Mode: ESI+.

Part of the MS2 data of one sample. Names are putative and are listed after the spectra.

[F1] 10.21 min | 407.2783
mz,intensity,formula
81.070,272,C6H9+
83.049,482,C5H7O+
93.070,240,C7H9+
95.049,366,C6H7O+
109.101,999,C8H13+
121.101,229,
123.116,237,C9H15+
151.111,233,C10H15O+
159.116,254,C12H15+
193.158,465,C13H21O+
[F2] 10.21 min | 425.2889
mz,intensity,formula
83.049,420,C5H7O+
95.049,331,C6H7O+
109.101,999,C8H13+
121.101,251,
155.070,471,C8H11O3+
159.116,284,C12H15+
193.158,380,C13H21O+
321.205,641,C19H29O4+
389.267,827,C24H37O4+
407.278,248,C24H39O5+
[F3] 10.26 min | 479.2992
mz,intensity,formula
81.070,232,C6H9+
83.049,398,C5H7O+
93.070,220,C7H9+
109.101,999,C8H13+
123.116,228,C9H15+
145.101,345,
151.111,223,C10H15O+
159.116,218,C12H15+
193.158,450,C13H21O+
205.122,205,C13H17O2+
[F4] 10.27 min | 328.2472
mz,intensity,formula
81.070,56,C6H9+
95.085,63,C7H11+
107.085,67,C8H11+
109.101,55,C8H13+
123.116,106,C9H15+
125.096,701,C8H13O+
141.127,373,C9H17O+
153.091,999,C9H13O2+
171.101,54,C9H15O3+
293.246,139,
[F5] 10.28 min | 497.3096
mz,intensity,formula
83.049,386,C5H7O+
109.101,999,C8H13+
145.101,338,
193.158,403,C13H21O+
205.122,240,C13H17O2+
229.122,253,C15H17O2+
285.184,240,
303.194,270,C19H27O3+
393.226,618,C22H33O6+
461.288,587,C27H41O6+
[F6] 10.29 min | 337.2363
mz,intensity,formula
107.085,158,C8H11+
123.116,320,C9H15+
149.132,197,C11H17+
157.086,169,C8H13O3+
199.096,375,C10H15O4+
201.163,258,C15H21+
283.204,224,C20H27O+
301.215,346,C20H29O2+
319.226,999,C20H31O3+
337.236,284,C20H33O4+ precursor
[F7] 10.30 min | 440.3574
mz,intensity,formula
83.085,45,C6H11+
85.101,194,C6H13+
89.059,999,C4H9O2+
95.085,59,C7H11+
107.085,47,C8H11+
133.086,512,
177.112,163,C8H17O4+
283.174,271,C12H27O7+
399.075,48,
423.330,140,C22H47O7+
[F8] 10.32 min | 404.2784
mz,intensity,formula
81.070,111,C6H9+
95.049,244,C6H7O+
107.085,86,C8H11+
133.101,88,
151.111,356,C10H15O+
161.132,112,C12H17+
262.179,163,C16H24NO2+
368.258,123,C24H34NO2+
386.268,538,C24H36NO3+
404.279,999,C24H38NO4+ precursor

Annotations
F1 (407.2783): Ion formula C24H39O5+; adduct and structure open. (p = 1.00)
F2 (425.2889): Ion formula C24H41O6+; adduct and structure open. (p = 1.00)
F3 (479.2992): Ion formula C27H43O7+; adduct and structure open.
F4 (328.2472): Ion formula C18H34NO4+; adduct and structure open. (p = 1.00)
F5 (497.3096): Ion formula C27H45O8+; adduct and structure open. (p = 0.98)
F6 (337.2363): Ion formula C20H33O4+; adduct and structure open.
F7 (440.3574): Likely formula C22H46O7 ([M+NH4]+, ion C22H50NO7+). Class: Organooxygen compounds.
Chance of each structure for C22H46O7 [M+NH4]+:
CCCCCCCCCCOCCOCCOCCOCCOCCOCCO (45%)
CC(C)CCCCCCCOCCOCCOCCOCCOCCOCCO (6%)
other (49%)
F8 (404.2784): Ion formula C24H38NO4+; adduct and structure open.
